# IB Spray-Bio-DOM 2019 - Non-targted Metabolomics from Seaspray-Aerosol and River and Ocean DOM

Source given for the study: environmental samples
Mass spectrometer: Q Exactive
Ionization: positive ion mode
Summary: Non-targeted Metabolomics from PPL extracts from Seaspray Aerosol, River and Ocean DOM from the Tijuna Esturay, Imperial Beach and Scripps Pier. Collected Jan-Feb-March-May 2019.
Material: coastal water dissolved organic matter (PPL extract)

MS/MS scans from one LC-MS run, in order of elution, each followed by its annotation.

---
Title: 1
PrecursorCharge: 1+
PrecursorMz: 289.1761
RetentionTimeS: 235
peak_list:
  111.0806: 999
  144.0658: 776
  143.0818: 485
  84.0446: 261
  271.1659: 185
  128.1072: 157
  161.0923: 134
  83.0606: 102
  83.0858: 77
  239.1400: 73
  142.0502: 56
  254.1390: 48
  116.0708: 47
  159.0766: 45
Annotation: Likely formula C13H24N2O5 ([M+H]+, ion C13H25N2O5+). Likely class: Carboxylic acids and derivatives.
Fragment ions: m/z 271.1659 C13H23N2O4+ | m/z 254.1390 C13H20NO4+ | m/z 239.1400 C12H19N2O3+ | m/z 161.0923 C6H13N2O3+ | m/z 159.0766 C6H11N2O3+ | m/z 144.0658 C6H10NO3+ | m/z 143.0818 C6H11N2O2+ | m/z 142.0502 C6H8NO3+ | m/z 128.1072 C7H14NO+ | m/z 116.0708 C5H10NO2+ | m/z 111.0806 C7H11O+ | m/z 84.0446 C4H6NO+ | m/z 83.0858 C6H11+ | m/z 83.0606 C4H7N2+

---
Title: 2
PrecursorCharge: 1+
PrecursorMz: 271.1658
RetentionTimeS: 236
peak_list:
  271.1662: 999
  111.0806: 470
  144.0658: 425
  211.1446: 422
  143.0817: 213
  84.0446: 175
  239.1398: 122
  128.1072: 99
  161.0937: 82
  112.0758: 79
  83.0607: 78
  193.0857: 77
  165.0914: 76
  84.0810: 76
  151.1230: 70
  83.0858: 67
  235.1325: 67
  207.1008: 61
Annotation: The ion is C13H23N2O4+. This ion alone may not settle the call.
Fragment ions: m/z 271.1662 C13H23N2O4+ (precursor) | m/z 239.1398 C12H19N2O3+ | m/z 211.1446 C11H19N2O2+ | m/z 193.0857 C11H13O3+ | m/z 165.0914 C10H13O2+ | m/z 151.1230 C9H15N2+ | m/z 144.0658 C6H10NO3+ | m/z 143.0817 C6H11N2O2+ | m/z 128.1072 C7H14NO+ | m/z 112.0758 C6H10NO+ | m/z 111.0806 C7H11O+ | m/z 84.0810 C5H10N+ | m/z 84.0446 C4H6NO+ | m/z 83.0858 C6H11+ | m/z 83.0607 C4H7N2+

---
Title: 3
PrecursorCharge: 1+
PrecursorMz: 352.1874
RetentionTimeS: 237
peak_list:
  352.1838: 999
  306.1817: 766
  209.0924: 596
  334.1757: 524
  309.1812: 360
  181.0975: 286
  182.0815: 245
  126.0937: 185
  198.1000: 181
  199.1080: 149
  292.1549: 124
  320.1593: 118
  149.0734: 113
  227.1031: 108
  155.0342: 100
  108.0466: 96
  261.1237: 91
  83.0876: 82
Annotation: Unassigned.

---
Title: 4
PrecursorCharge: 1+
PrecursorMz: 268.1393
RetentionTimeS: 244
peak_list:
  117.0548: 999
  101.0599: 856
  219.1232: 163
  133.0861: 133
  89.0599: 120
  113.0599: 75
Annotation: Likely formula C10H18O7 ([M+NH4]+, ion C10H22NO7+).
Fragment ions: m/z 117.0548 C5H9O3+ | m/z 113.0599 C6H9O2+ | m/z 101.0599 C5H9O2+ | m/z 89.0599 C4H9O2+

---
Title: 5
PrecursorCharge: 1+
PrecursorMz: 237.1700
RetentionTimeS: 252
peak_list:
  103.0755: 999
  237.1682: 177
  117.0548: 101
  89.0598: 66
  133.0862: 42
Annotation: Likely formula C11H24O5 ([M+H]+, ion C11H25O5+). Likely class: Organooxygen compounds.
Candidates for C11H24O5 [M+H]+, with the chance of each: CC(O)COC(C)COC(C)COCCO (0.10) | other (0.90)
Fragment ions: m/z 237.1682 C11H25O5+ (precursor) | m/z 117.0548 C5H9O3+ | m/z 103.0755 C5H11O2+ | m/z 89.0598 C4H9O2+
